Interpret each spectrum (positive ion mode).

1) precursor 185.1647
Major (over 40%): 185.1647 [C10H21N2O+ (precursor)] / 112.0756 [C6H10NO+ loss of C4H11N]
Moderate (10 to 40%): 168.1382 [C10H18NO+ loss of NH3] / 123.1168 [C9H15+ loss of CH6N2O] / 84.9598
Minor (up to 10%): 167.0039 / 162.0247 / 162.0077 / 143.9967 / 130.0169 / 125.0710 / 117.9795 / 102.9701 / 84.0808 [C5H10N+] / 81.0699 [C6H9+]
Which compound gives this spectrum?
Composition C10H21N2O+; not identified further. RT = 23 s

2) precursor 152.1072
Major (over 40%): 107.0491 [C7H7O+ loss of C2H7N]
Moderate (10 to 40%): 152.1070 [C9H14NO+ (precursor)]
Identity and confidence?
Composition C9H14NO+; not identified further. RT = 27 s

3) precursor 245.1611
Major (over 40%): 245.1612 [C10H21N4O3+ (precursor)]
Moderate (10 to 40%): 203.1504 [C8H19N4O2+ loss of C2H2O] / 186.1134 [C9H16NO3+ loss of CH5N3] / 158.0812 [C7H12NO3+ loss of C3H9N3]
Minor (up to 10%): 230.0896 / 228.1336 [C10H18N3O3+ loss of NH3] / 221.9305 / 209.0923 / 200.1029 [C8H14N3O3+ loss of C2H7N] / 186.0983 / 181.0971 [C9H13N2O2+ loss of CH8N2O] / 180.9841 / 175.1078 [C7H15N2O3+ loss of C3H6N2] / 162.9738 / 158.1292 [C7H16N3O+ loss of C3H5NO2] / 157.0971 [C7H13N2O2+ loss of C3H8N2O] / 140.1179 [C7H14N3+] / 140.1069 [C8H14NO+] / 129.0531 / 125.0706 [C6H9N2O+] / 116.0707 [C5H10NO2+] / 115.0866 [C5H11N2O+] / 114.0914 [C6H12NO+] / 113.0347 [C4H5N2O2+] / 112.0758 [C6H10NO+] / 100.1122 [C6H14N+] / 88.1122 [C5H14N+] / 88.0871 [C3H10N3+]
Identity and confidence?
C10H21N4O3+; most likely C10H20N4O3 as [M+H]+. No structure assigned. RT = 28 s.
Structure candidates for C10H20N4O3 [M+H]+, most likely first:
  CC(=O)NC(CCCNC(=N)N(C)C)C(=O)O (in silico): 0.11
  CCNC(N)=NCCCC(NC(C)=O)C(=O)O: 0.07
  CN=C(NC)NCCCC(NC(C)=O)C(=O)O (in silico): 0.04
  not listed: 0.78

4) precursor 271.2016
Major (over 40%): 271.2015 [C14H27N2O3+ (precursor)]
Moderate (10 to 40%): 198.1124 [C10H16NO3+ loss of C4H11N] / 170.1176 [C9H16NO2+] / 140.1434 [C9H18N+] / 123.1167 [C9H15+]
Minor (up to 10%): 254.1749 [C14H24NO3+ loss of NH3] / 243.2065 [C13H27N2O2+ loss of CO] / 152.1069 [C9H14NO+] / 137.0453 / 132.0665 [C5H10NO3+] / 114.0549 [C5H8NO2+] / 106.0874 / 86.0601 [C4H8NO+] / 84.0809 [C5H10N+] / 81.0701 [C6H9+]
Identity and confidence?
C14H27N2O3+; most likely C14H26N2O3 as [M+H]+. No structure assigned. RT = 29 s.
Structure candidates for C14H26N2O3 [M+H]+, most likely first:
  CC1(C)CC(N(C=O)CCCC(=O)O)CC(C)(C)N1 (in silico): 0.16
  CC1(C)CC(NC(=O)CCCC(=O)O)CC(C)(C)N1: 0.05
  not listed: 0.79

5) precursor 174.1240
Major (over 40%): 174.1241 [C7H16N3O2+ (precursor)]
Moderate (10 to 40%): 87.0441 [C4H7O2+ loss of C3H9N3]
Minor (up to 10%): 156.1383 / 156.1132 [C7H14N3O+ loss of H2O] / 142.1231 / 130.0628 / 128.1070 / 128.0710 [C6H10NO2+ loss of CH6N2] / 115.0753 [C6H11O2+ loss of CH5N3] / 115.0392 / 114.0918 [C6H12NO+ loss of CH4N2O] / 114.0552 [C5H8NO2+ loss of C2H8N2] / 104.0705 [C4H10NO2+ loss of C3H6N2] / 100.0757 [C5H10NO+ loss of C2H6N2O] / 88.0871 [C3H10N3+ loss of C4H6O2] / 86.0963 [C5H12N+ loss of C2H4N2O2] / 86.0601 [C4H8NO+ loss of C3H8N2O] / 84.0809 [C5H10N+ loss of C2H6N2O2]
What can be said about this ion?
C7H16N3O2+; most likely C7H15N3O2 as [M+H]+. No structure assigned. RT = 30 s.
Structure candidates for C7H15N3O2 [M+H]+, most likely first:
  CN=C(NC)NCCCC(=O)O (in silico): 0.16
  not listed: 0.84

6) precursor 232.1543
Major (over 40%): 232.1542 [C11H22NO4+ (precursor)] / 85.0285 [C4H5O2+]
Moderate (10 to 40%): 173.0808 [C8H13O4+ loss of C3H9N]
Annotation?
Lipid: CAR 4:0 (C11H21NO4, [M+H]+). Branching and the place of the chain on the backbone are not determined. RT = 32 s

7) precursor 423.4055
Major (over 40%): 423.4056 [C25H51N4O+ (precursor)] / 140.1432 [C9H18N+]
Moderate (10 to 40%): 310.2847 [C18H36N3O+]
Minor (up to 10%): 417.1447 / 287.0620 / 84.0807 [C5H10N+]
Which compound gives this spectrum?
C25H51N4O+; most likely C25H50N4O as [M+H]+. No structure assigned. RT = 33 s.
Structure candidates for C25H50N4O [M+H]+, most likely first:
  CC1(C)CC(NCCCCCCN(C=O)C2CC(C)(C)NC(C)(C)C2)CC(C)(C)N1: 0.06
  2,7-bis[(2,2,6,6-tetramethylpiperidin-4-yl)amino]heptanal, CC1(C)CC(NCCCCCC(C=O)NC2CC(C)(C)NC(C)(C)C2)CC(C)(C)N1: 0.05
  not listed: 0.89

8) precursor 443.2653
Major (over 40%): 249.1597 [C14H21N2O2+] / 178.0862 [C10H12NO2+]
Moderate (10 to 40%): 443.2643 [C24H35N4O4+ (precursor)] / 121.0282 [C7H5O2+]
Annotation?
C24H35N4O4+; most likely C24H34N4O4 as [M+H]+. No structure assigned. RT = 71 s.
Structure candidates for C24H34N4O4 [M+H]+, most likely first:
  O=C(NCCCNCCCCNCCCNC(=O)c1ccccc1O)c1ccccc1O: 0.23
  O=C(NCCCNCCCCNCCCNC(=O)c1ccc(O)cc1)c1ccc(O)cc1 (in silico): 0.09
  not listed: 0.68

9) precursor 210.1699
Major (over 40%): 117.0909 [C6H13O2+ loss of C3H11NO2]
Moderate (10 to 40%): 193.1433 [C9H21O4+ loss of NH3] / 192.1022 / 175.1329 [C9H19O3+ loss of H2O + NH3] / 151.0390
Minor (up to 10%): 165.0912 / 121.0647 / 99.0803 [C6H11O+]
Identity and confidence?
C9H24NO4+; most likely C9H20O4 as [M+NH4]+. No structure assigned. RT = 123 s.
Structure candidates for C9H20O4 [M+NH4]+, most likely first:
  1-[2-(2-hydroxypropoxy)propoxy]propan-2-ol, CC(O)COCC(C)OCC(C)O: 0.12
  3-[3-(3-hydroxypropoxy)propoxy]propan-1-ol, OCCCOCCCOCCCO: 0.08
  not listed: 0.80

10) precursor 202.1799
Major (over 40%): 202.1800 [C11H24NO2+ (precursor)] / 142.1590 [C9H20N+ loss of C2H4O2]
Moderate (10 to 40%): 100.1121 [C6H14N+]
Minor (up to 10%): 187.1184 / 86.0964 [C5H12N+]
What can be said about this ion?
C11H24NO2+; most likely C11H23NO2 as [M+H]+. No structure assigned. RT = 130 s

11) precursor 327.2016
Major (over 40%): 133.0859 [C6H13O3+] / 89.0598 [C4H9O2+]
Moderate (10 to 40%): 177.1124 [C8H17O4+]
Minor (up to 10%): 327.2011 [C14H31O8+ (precursor)] / 298.9200 / 297.0865 / 264.9524
Identity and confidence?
Best structure, with high confidence: heptaethylene glycol, OCCOCCOCCOCCOCCOCCOCCO (C14H30O8, [M+H]+). RT = 130 s.
Structure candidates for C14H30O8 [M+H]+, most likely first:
  heptaethylene glycol, OCCOCCOCCOCCOCCOCCOCCO: 0.96
  not listed: 0.04

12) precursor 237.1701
Major (over 40%): 103.0753 [C5H11O2+]
Moderate (10 to 40%): 161.1176 [C8H17O3+ loss of C3H8O2] / 117.0909 [C6H13O2+]
Minor (up to 10%): 179.1279 [C8H19O4+ loss of C3H6O] / 121.0860 [C5H13O3+] / 90.9763
What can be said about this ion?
C11H25O5+; most likely C11H24O5 as [M+H]+. No structure assigned. Class: Organooxygen compounds. RT = 142 s.
Structure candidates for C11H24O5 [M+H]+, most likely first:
  CC(O)COC(C)COC(C)COCCO: 0.29
  CC(CO)OCC(C)OCC(C)OCCO (in silico): 0.06
  not listed: 0.65

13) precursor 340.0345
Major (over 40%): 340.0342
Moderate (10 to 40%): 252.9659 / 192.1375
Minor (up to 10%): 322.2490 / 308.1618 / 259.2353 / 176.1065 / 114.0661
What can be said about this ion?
Not annotated. RT = 142 s

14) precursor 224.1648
Major (over 40%): 179.1067 [C11H15O2+ loss of C2H7N] / 135.0804 [C9H11O+ loss of C4H11NO]
Moderate (10 to 40%): 224.1644 [C13H22NO2+ (precursor)] / 159.9689 / 113.9638
Minor (up to 10%): 141.9585 / 131.9740 / 107.0856 [C8H11+]
Best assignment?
Composition C13H22NO2+; not identified further. RT = 146 s

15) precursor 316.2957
Major (over 40%): 316.2954 [C17H38N3O2+ (precursor)] / 242.2114 [C14H28NO2+ loss of C3H10N2] / 224.2008 [C14H26NO+ loss of C3H12N2O]
Moderate (10 to 40%): 298.2851 [C17H36N3O+ loss of H2O] / 132.1496 [C6H18N3+] / 99.0804 [C6H11O+]
Minor (up to 10%): 281.2583 [C17H33N2O+ loss of H2O + NH3] / 257.1393 / 126.0915 [C7H12NO+] / 115.1229 [C6H15N2+] / 112.0755 [C6H10NO+] / 98.0966 [C6H12N+] / 81.0700 [C6H9+]
What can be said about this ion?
C17H38N3O2+; most likely C17H37N3O2 as [M+H]+. No structure assigned. RT = 157 s

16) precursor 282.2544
Major (over 40%): 282.2540 [C16H32N3O+ (precursor)] / 208.1695 [C13H22NO+ loss of C3H10N2]
Moderate (10 to 40%): 265.2274 [C16H29N2O+ loss of NH3]
Minor (up to 10%): 264.2434 [C16H30N3+ loss of H2O] / 180.1382 [C11H18NO+] / 101.0597
What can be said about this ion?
C16H32N3O+; most likely C16H31N3O as [M+H]+. No structure assigned. RT = 160 s

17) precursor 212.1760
Major (over 40%): 212.1758 [C11H22N3O+ (precursor)] / 170.1539 [C10H20NO+ loss of CH2N2] / 152.1434 [C10H18N+ loss of CH4N2O]
Best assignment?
C11H22N3O+; most likely C11H21N3O as [M+H]+. No structure assigned. RT = 178 s

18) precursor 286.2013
Major (over 40%): 286.2014 [C15H28NO4+ (precursor)] / 85.0285 [C4H5O2+]
Moderate (10 to 40%): 227.1278 [C12H19O4+ loss of C3H9N] / 125.0961 [C8H13O+]
Best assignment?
Composition C15H28NO4+; not identified further. RT = 184 s

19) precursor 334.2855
Major (over 40%): 334.2852 [C20H36N3O+ (precursor)] / 260.2009 [C17H26NO+ loss of C3H10N2]
Moderate (10 to 40%): 317.2586 [C20H33N2O+ loss of NH3] / 112.0756 [C6H10NO+]
Minor (up to 10%): 316.2745 [C20H34N3+ loss of H2O]
Which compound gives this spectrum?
Composition C20H36N3O+; not identified further. RT = 185 s

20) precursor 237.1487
Major (over 40%): 237.1483 [C14H21O3+ (precursor)]
Moderate (10 to 40%): 181.0856 [C10H13O3+ loss of C4H8] / 159.1168 [C12H15+ loss of C2H6O3]
Minor (up to 10%): 219.1373 [C14H19O2+ loss of H2O] / 214.9200 / 177.1271 [C12H17O+ loss of C2H4O2] / 173.1323 [C13H17+ loss of CH2O2 + H2O] / 171.8470 / 163.0752 [C10H11O2+ loss of C4H10O] / 153.0904 [C9H13O2+ loss of C5H8O] / 151.0752 [C9H11O2+ loss of C5H10O] / 139.0750 [C8H11O2+ loss of C6H10O] / 137.0594 [C8H9O2+] / 135.1166 [C10H15+] / 135.0802 [C9H11O+] / 133.1012 [C10H13+] / 131.0854 [C10H11+] / 121.1010 [C9H13+] / 121.0646 [C8H9O+] / 119.0856 [C9H11+] / 117.0692 [C9H9+] / 109.0647 [C7H9O+] / 107.0853 [C8H11+] / 105.0693 [C8H9+] / 99.0439 [C5H7O2+] / 95.0491 [C6H7O+] / 93.0700 [C7H9+] / 90.9766
What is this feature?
Composition C14H21O3+; not identified further. RT = 192 s

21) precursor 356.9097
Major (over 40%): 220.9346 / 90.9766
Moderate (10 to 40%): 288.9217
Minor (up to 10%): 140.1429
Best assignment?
Not annotated. RT = 199 s

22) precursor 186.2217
Major (over 40%): 186.2214 [C12H28N+ (precursor)] / 85.1012 [C6H13+]
Moderate (10 to 40%): 163.0023 / 102.9702 / 84.9597
Minor (up to 10%): 135.0074 / 120.9800 / 116.9968 / 113.1323 [C8H17+ loss of C4H11N] / 99.1168 [C7H15+ loss of C5H13N]
Best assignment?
Composition C12H28N+; not identified further. RT = 208 s

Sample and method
Species: Tunicata
MS platform: Q Exactive
Preparation in this study: Frozen tunicate tissue extracted with dichloromethane-methanol (2:1); reverse phase C18 LC, ESI positive, Q Exactive.
This injection: method: C18 reverse phase, ESI positive, Q Exactive; strain: Didemnum sp 006 RSA SPN Brightorangecrust; extract: dichloromethane-methanol (2:1); material: tunicate tissue
Dataset: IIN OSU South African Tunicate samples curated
